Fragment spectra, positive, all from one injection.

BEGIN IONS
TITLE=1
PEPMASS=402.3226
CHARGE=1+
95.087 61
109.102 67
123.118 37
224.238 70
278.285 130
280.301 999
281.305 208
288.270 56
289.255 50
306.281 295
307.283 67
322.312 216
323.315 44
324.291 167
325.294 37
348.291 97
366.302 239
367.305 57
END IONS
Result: Ion C22H44NO5+, likely [M+H]+ of C22H43NO5; structure open. Estimated probability 0.84. RT 4.3 min.
Assigned peaks: 95.087 C7H11+ | 109.102 C8H13+ | 224.238 C15H30N+ | 278.285 C19H36N+ | 280.301 C19H38N+ | 288.270 C20H34N+ | 289.255 C20H33O+ | 306.281 C20H36NO+ (loss of C2H8O4) | 322.312 C21H40NO+ (loss of CH4O4) | 324.291 C20H38NO2+ (loss of C2H6O3) | 348.291 C22H38NO2+ (loss of 3 H2O) | 366.302 C22H40NO3+ (loss of 2 H2O)

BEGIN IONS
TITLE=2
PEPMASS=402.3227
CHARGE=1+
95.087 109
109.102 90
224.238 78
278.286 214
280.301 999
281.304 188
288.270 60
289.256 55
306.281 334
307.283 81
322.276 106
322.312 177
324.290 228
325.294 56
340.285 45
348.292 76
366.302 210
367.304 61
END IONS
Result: Ion C22H44NO5+, likely [M+H]+ of C22H43NO5; structure open. Estimated probability 0.83. RT 4.3 min.
Assigned peaks: 95.087 C7H11+ | 109.102 C8H13+ | 224.238 C15H30N+ | 278.286 C19H36N+ | 280.301 C19H38N+ | 288.270 C20H34N+ | 289.256 C20H33O+ | 306.281 C20H36NO+ (loss of C2H8O4) | 322.276 C20H36NO2+ (loss of C2H8O3) | 322.312 C21H40NO+ (loss of CH4O4) | 348.292 C22H38NO2+ (loss of 3 H2O) | 366.302 C22H40NO3+ (loss of 2 H2O)

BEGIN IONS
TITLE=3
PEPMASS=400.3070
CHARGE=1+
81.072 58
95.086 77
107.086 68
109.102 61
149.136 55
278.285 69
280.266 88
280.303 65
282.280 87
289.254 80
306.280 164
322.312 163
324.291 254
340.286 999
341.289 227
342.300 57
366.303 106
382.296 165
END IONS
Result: Tentative composition C22H42NO5+. Estimated probability 0.88. RT 4.4 min.
Assigned peaks: 95.086 C7H11+ | 107.086 C8H11+ | 109.102 C8H13+ | 278.285 C19H36N+ | 280.266 C18H34NO+ | 282.280 C18H36NO+ | 289.254 C20H33O+ | 306.280 C20H36NO+ (loss of C2H6O4) | 322.312 C21H40NO+ (loss of CH2O4) | 324.291 C20H38NO2+ (loss of C2H4O3) | 340.286 C20H38NO3+ (loss of C2H4O2) | 382.296 C22H40NO4+ (loss of H2O)

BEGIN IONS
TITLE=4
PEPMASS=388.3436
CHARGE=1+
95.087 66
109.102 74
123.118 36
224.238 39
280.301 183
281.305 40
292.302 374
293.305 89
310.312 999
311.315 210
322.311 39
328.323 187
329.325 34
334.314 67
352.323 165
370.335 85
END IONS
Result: Ion C22H46NO4+, likely [M+H]+ of C22H45NO4; structure open. Estimated probability 0.97. RT 4.4 min.
Assigned peaks: 95.087 C7H11+ | 109.102 C8H13+ | 280.301 C19H38N+ | 292.302 C20H38N+ (loss of C2H8O4) | 310.312 C20H40NO+ (loss of C2H6O3) | 328.323 C20H42NO2+ (loss of C2H4O2) | 334.314 C22H40NO+ (loss of 3 H2O) | 352.323 C22H42NO2+ (loss of 2 H2O) | 370.335 C22H44NO3+ (loss of H2O)

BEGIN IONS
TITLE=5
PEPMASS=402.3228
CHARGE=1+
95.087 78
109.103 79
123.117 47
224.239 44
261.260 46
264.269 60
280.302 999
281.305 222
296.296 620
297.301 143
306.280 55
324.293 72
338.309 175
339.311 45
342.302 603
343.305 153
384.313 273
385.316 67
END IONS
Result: Ion C22H44NO5+, likely [M+H]+ of C22H43NO5; structure open. Estimated probability 0.92. RT 4.4 min.
Assigned peaks: 109.103 C8H13+ | 123.117 C9H15+ | 224.239 C15H30N+ | 261.260 C19H33+ | 264.269 C18H34N+ | 280.302 C19H38N+ | 296.296 C19H38NO+ | 306.280 C20H36NO+ (loss of C2H8O4) | 324.293 C20H38NO2+ (loss of C2H6O3) | 338.309 C21H40NO2+ (loss of CH2O2 + H2O) | 342.302 C20H40NO3+ (loss of C2H4O2) | 384.313 C22H42NO4+ (loss of H2O)

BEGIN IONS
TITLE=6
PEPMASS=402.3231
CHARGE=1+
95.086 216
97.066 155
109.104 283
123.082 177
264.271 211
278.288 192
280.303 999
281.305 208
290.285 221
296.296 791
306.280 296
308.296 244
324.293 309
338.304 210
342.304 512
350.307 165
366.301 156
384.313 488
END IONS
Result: Ion C22H44NO5+, likely [M+H]+ of C22H43NO5; structure open. Estimated probability 0.89. RT 4.5 min.
Assigned peaks: 95.086 C7H11+ | 97.066 C6H9O+ | 123.082 C8H11O+ | 264.271 C18H34N+ | 280.303 C19H38N+ | 290.285 C20H36N+ | 296.296 C19H38NO+ | 306.280 C20H36NO+ (loss of C2H8O4) | 308.296 C20H38NO+ (loss of C2H6O4) | 324.293 C20H38NO2+ (loss of C2H6O3) | 342.304 C20H40NO3+ (loss of C2H4O2) | 366.301 C22H40NO3+ (loss of 2 H2O) | 384.313 C22H42NO4+ (loss of H2O)

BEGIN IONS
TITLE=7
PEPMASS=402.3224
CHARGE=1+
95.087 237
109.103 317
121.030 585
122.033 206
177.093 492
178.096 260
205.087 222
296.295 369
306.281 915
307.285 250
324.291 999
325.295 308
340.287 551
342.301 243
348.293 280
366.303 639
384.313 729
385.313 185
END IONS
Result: Ion formula C22H44NO5+; adduct and structure open. Estimated probability 0.92. RT 4.5 min.
Assigned peaks: 95.087 C7H11+ | 121.030 C7H5O2+ | 177.093 C11H13O2+ | 306.281 C20H36NO+ (loss of C2H8O4) | 324.291 C20H38NO2+ (loss of C2H6O3) | 340.287 C20H38NO3+ (loss of C2H6O2) | 348.293 C22H38NO2+ (loss of 3 H2O) | 366.303 C22H40NO3+ (loss of 2 H2O) | 384.313 C22H42NO4+ (loss of H2O)

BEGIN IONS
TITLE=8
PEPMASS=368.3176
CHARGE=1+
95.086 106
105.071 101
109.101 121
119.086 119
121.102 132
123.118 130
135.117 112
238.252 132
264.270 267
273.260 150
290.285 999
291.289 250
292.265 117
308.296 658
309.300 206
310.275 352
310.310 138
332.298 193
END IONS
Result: Ion C22H42NO3+, likely [M+H]+ of C22H41NO3; structure open. Estimated probability 0.88. RT 4.6 min.
Assigned peaks: 95.086 C7H11+ | 105.071 C8H9+ | 109.101 C8H13+ | 119.086 C9H11+ | 121.102 C9H13+ | 123.118 C9H15+ | 135.117 C10H15+ | 264.270 C18H34N+ | 273.260 C20H33+ (loss of C2H9NO3) | 290.285 C20H36N+ (loss of C2H6O3) | 292.265 C19H34NO+ (loss of C3H8O2) | 308.296 C20H38NO+ (loss of C2H4O2) | 310.275 C19H36NO2+ (loss of C3H6O) | 332.298 C22H38NO+ (loss of 2 H2O)

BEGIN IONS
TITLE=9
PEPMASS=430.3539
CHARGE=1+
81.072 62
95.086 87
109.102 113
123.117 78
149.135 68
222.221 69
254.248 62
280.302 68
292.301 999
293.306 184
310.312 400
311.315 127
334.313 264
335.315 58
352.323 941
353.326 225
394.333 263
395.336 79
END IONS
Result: Ion formula C24H48NO5+; adduct and structure open. Estimated probability 0.94. RT 4.6 min.
Assigned peaks: 95.086 C7H11+ | 109.102 C8H13+ | 123.117 C9H15+ | 149.135 C11H17+ | 280.302 C19H38N+ | 292.301 C20H38N+ | 310.312 C20H40NO+ | 334.313 C22H40NO+ (loss of C2H8O4) | 352.323 C22H42NO2+ (loss of C2H6O3) | 394.333 C24H44NO3+ (loss of 2 H2O)

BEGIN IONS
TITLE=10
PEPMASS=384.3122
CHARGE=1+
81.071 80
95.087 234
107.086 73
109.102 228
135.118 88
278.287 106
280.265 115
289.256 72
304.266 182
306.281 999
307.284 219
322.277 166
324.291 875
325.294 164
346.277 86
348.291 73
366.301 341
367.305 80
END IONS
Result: Ion formula C22H42NO4+; adduct and structure open. Estimated probability 1.00. RT 4.7 min.
Assigned peaks: 81.071 C6H9+ | 95.087 C7H11+ | 107.086 C8H11+ | 109.102 C8H13+ | 135.118 C10H15+ | 278.287 C19H36N+ | 280.265 C18H34NO+ | 304.266 C20H34NO+ (loss of C2H8O3) | 306.281 C20H36NO+ (loss of C2H6O3) | 322.277 C20H36NO2+ (loss of C2H6O2) | 324.291 C20H38NO2+ (loss of C2H4O2) | 348.291 C22H38NO2+ (loss of 2 H2O)

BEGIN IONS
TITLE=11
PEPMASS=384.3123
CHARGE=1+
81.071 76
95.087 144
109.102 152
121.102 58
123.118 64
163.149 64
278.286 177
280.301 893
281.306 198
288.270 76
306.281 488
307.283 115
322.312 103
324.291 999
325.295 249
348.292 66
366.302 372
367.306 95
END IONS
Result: Ion formula C22H42NO4+; adduct and structure open. Estimated probability 1.00. RT 4.7 min.
Assigned peaks: 81.071 C6H9+ | 95.087 C7H11+ | 109.102 C8H13+ | 121.102 C9H13+ | 123.118 C9H15+ | 163.149 C12H19+ | 278.286 C19H36N+ | 280.301 C19H38N+ | 288.270 C20H34N+ (loss of C2H8O4) | 306.281 C20H36NO+ (loss of C2H6O3) | 322.312 C21H40NO+ (loss of CH2O3) | 324.291 C20H38NO2+ (loss of C2H4O2) | 348.292 C22H38NO2+ (loss of 2 H2O) | 366.302 C22H40NO3+ (loss of H2O)

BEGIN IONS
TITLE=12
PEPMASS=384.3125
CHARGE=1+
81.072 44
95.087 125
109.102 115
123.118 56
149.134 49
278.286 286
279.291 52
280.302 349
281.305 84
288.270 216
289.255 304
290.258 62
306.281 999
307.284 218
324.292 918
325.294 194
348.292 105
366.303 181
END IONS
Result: Ion formula C22H42NO4+; adduct and structure open. Estimated probability 1.00. RT 4.8 min.
Assigned peaks: 95.087 C7H11+ | 109.102 C8H13+ | 123.118 C9H15+ | 149.134 C11H17+ | 278.286 C19H36N+ | 280.302 C19H38N+ | 288.270 C20H34N+ (loss of C2H8O4) | 289.255 C20H33O+ (loss of C2H9NO3) | 306.281 C20H36NO+ (loss of C2H6O3) | 324.292 C20H38NO2+ (loss of C2H4O2) | 348.292 C22H38NO2+ (loss of 2 H2O) | 366.303 C22H40NO3+ (loss of H2O)

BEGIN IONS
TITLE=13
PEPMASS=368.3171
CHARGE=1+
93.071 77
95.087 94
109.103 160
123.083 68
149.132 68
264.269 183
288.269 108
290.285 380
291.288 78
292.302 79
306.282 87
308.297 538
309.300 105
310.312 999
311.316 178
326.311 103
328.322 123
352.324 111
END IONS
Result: Ion formula C22H42NO3+; adduct and structure open. Estimated probability 0.97. RT 5.2 min.
Chance of each structure for C22H41NO3 [M+H]+: 3-O-acetylspectaline, CC(=O)CCCCCCCCCCCCC1CCC(OC(C)=O)C(C)N1 0.21 | something else 0.79
Assigned peaks: 93.071 C7H9+ | 95.087 C7H11+ | 109.103 C8H13+ | 292.302 C20H38N+ (loss of C2H4O3) | 306.282 C20H36NO+ (loss of C2H6O2) | 308.297 C20H38NO+ (loss of C2H4O2) | 310.312 C20H40NO+ (loss of C2H2O2)

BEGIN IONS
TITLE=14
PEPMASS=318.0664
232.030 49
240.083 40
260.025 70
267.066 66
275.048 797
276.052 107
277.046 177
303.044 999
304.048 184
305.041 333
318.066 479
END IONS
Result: Unassigned. RT 5.6 min.

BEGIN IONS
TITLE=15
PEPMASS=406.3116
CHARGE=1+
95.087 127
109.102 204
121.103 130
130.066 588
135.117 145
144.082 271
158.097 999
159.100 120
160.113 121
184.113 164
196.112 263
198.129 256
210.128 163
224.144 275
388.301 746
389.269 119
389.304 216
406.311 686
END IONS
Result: Tentative composition C28H40NO+. Estimated probability 0.83. RT 6.0 min.
Chance of each structure for C28H39NO [M+H]+: CC(=CCCC(C)=CCc1c[nH]c2ccccc12)CCC=C(C)CCC1OC1(C)C 0.21 | Nominine, C=C1CCC2(C)C(C)CCC(O)C2(CCC=C(C)C)C1Cc1c[nH]c2ccccc12 0.16 | CC(C)=CCCC1(C)OC1CCC(C)=CCCC(C)=CCc1c[nH]c2ccccc12 0.06 | something else 0.57
Assigned peaks: 95.087 C7H11+ | 109.102 C8H13+ | 121.103 C9H13+ | 130.066 C9H8N+ | 135.117 C10H15+ | 144.082 C10H10N+ | 158.097 C11H12N+ | 160.113 C11H14N+ | 184.113 C13H14N+ | 198.129 C14H16N+ | 388.301 C28H38N+ (loss of H2O) | 406.311 precursor

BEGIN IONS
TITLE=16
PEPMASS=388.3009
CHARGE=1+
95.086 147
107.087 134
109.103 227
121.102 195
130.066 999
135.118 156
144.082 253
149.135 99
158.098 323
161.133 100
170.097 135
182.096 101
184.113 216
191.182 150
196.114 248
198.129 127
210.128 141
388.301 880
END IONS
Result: Ion formula C28H38N+; adduct and structure open. Estimated probability 0.98. RT 6.0 min.
Assigned peaks: 95.086 C7H11+ | 107.087 C8H11+ | 109.103 C8H13+ | 121.102 C9H13+ | 130.066 C9H8N+ | 135.118 C10H15+ | 144.082 C10H10N+ | 158.098 C11H12N+ | 161.133 C12H17+ | 170.097 C12H12N+ | 184.113 C13H14N+ | 196.114 C14H14N+ | 198.129 C14H16N+ | 210.128 C15H16N+ | 388.301 precursor

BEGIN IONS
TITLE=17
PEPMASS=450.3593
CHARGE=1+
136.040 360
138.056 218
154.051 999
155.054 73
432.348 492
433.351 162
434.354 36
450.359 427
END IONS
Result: Ion formula C27H48NO4+; adduct and structure open. Likely class: Benzene and substituted derivatives. Estimated probability 0.97. RT 6.3 min.
Assigned peaks: 136.040 C7H6NO2+ | 138.056 C7H8NO2+ | 154.051 C7H8NO3+ | 432.348 C27H46NO3+ (loss of H2O) | 450.359 precursor

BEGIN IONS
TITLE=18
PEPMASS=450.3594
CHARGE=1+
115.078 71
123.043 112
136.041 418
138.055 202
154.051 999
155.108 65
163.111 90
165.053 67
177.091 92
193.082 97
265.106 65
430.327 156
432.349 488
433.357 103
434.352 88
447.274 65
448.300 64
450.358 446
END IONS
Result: Ion formula C27H48NO4+; adduct and structure open. Likely class: Benzene and substituted derivatives. Estimated probability 0.97. RT 6.4 min.
Assigned peaks: 136.041 C7H6NO2+ | 138.055 C7H8NO2+ | 154.051 C7H8NO3+ | 155.108 C9H15O2+ | 177.091 C11H13O2+ | 432.349 C27H46NO3+ (loss of H2O) | 433.357 C27H47NO3+• | 450.358 precursor

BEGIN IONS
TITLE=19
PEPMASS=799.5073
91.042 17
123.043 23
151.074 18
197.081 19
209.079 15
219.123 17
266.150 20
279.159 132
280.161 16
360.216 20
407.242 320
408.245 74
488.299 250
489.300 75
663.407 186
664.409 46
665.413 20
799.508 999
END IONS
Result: No annotation. RT 6.6 min.

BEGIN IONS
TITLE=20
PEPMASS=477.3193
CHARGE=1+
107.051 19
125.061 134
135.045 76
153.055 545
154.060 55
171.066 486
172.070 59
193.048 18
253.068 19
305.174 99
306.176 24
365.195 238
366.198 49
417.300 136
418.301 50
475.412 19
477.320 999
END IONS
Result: Ion C26H46NaO6+, likely [M+Na]+ of C26H46O6; structure open. Estimated probability 0.90. RT 6.7 min.
Chance of each structure for C26H46O6 [M+Na]+: CCCCC(CC)COC(=O)C1CCC(OC(C)=O)CC1C(=O)OCC(CC)CCCC (in silico) 0.06 | CCCCC(CC)COC(=O)C1CC(OC(C)=O)CC(C(=O)OCC(CC)CCCC)C1 (in silico) 0.04 | something else 0.90
Assigned peaks: 125.061 C7H9O2+ | 135.045 C8H7O2+ | 153.055 C8H9O3+ | 171.066 C8H11O4+ | 305.174 C16H26NaO4+ | 365.195 C18H30NaO6+ | 417.300 C24H42NaO4+ (loss of C2H4O2) | 477.320 precursor

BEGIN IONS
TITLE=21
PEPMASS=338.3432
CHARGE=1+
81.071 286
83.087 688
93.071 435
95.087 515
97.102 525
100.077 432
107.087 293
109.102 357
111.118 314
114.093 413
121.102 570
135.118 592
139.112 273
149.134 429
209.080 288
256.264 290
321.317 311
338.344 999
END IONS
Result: Ion formula C22H44NO+; adduct and structure open. Likely class: Fatty Acyls. Estimated probability 1.00. RT 6.9 min.
Assigned peaks: 81.071 C6H9+ | 83.087 C6H11+ | 93.071 C7H9+ | 95.087 C7H11+ | 97.102 C7H13+ | 100.077 C5H10NO+ | 107.087 C8H11+ | 109.102 C8H13+ | 111.118 C8H15+ | 114.093 C6H12NO+ | 121.102 C9H13+ | 135.118 C10H15+ | 139.112 C9H15O+ | 149.134 C11H17+ | 321.317 C22H41O+ (loss of NH3) | 338.344 precursor

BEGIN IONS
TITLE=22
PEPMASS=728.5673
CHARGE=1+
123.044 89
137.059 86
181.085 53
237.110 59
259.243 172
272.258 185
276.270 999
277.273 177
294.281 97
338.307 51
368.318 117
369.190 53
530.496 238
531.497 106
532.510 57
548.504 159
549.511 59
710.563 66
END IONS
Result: Ion C41H78NO9+, likely [M+H]+ of C41H77NO9; structure open. Estimated probability 0.91. RT 7.2 min.
Assigned peaks: 259.243 C19H31+ | 276.270 C19H34N+ | 294.281 C19H36NO+ | 338.307 C21H40NO2+ | 368.318 C22H42NO3+ | 530.496 C35H64NO2+ | 710.563 C41H76NO8+ (loss of H2O)

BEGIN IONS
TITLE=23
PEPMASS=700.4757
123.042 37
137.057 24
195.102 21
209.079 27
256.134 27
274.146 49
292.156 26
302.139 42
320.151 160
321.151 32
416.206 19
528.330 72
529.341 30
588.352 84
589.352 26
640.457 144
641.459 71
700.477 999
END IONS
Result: Not annotated. RT 7.2 min.

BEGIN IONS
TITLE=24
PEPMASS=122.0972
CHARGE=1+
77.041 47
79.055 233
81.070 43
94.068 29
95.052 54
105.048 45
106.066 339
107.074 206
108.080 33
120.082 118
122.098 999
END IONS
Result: Ion formula C8H12N+; adduct and structure open. Estimated probability 0.92. RT 7.3 min.
Assigned peaks: 79.055 C6H7+ (loss of C2H5N) | 81.070 C6H9+ (loss of C2H3N) | 106.066 C7H8N+ (loss of CH4) | 107.074 C7H9N+• | 122.098 precursor

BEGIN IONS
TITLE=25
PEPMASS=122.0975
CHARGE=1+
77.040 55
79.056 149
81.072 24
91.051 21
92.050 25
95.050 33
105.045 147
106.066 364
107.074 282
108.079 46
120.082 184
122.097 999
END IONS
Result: Ion C8H12N+, likely [M+H]+ of C8H11N; structure open. Likely class: Pyridines and derivatives. Estimated probability 1.00. RT 7.3 min.
Chance of each structure for C8H11N [M+H]+: 2,4,6-Trimethylpyridine, Cc1cc(C)nc(C)c1 0.38 | 2,3,6-trimethylpyridine, Cc1ccc(C)c(C)n1 0.04 | something else 0.58
Assigned peaks: 77.040 C6H5+ (loss of C2H7N) | 92.050 C6H6N+ (loss of C2H6) | 106.066 C7H8N+ (loss of CH4) | 107.074 C7H9N+• | 122.097 precursor

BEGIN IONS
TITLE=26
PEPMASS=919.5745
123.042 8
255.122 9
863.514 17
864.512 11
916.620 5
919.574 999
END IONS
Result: Not annotated. RT 7.4 min.

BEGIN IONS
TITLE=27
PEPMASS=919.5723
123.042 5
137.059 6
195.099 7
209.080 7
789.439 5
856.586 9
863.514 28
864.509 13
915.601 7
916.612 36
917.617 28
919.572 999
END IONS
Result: No confident match or formula. RT 7.5 min.

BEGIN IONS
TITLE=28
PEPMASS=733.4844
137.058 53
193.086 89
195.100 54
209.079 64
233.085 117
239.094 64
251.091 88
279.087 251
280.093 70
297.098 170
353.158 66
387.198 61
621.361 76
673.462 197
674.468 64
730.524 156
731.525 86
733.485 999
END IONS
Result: Not annotated. RT 7.5 min.

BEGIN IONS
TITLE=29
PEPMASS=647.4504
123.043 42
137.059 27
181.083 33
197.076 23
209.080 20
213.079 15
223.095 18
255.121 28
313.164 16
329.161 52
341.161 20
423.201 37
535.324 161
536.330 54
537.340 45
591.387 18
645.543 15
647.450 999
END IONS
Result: No confident match or formula. RT 7.6 min.

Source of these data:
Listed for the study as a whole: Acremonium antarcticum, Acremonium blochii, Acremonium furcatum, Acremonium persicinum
Instrument: impact HD
Preparation in this study: Fungi grown on Cheerios-based medium, extracted, analysed by LC-MS/MS on a Bruker impact HD QTOF.
Medium: Cheerios-based medium
Method: LC-MS/MS, Bruker impact HD
Study: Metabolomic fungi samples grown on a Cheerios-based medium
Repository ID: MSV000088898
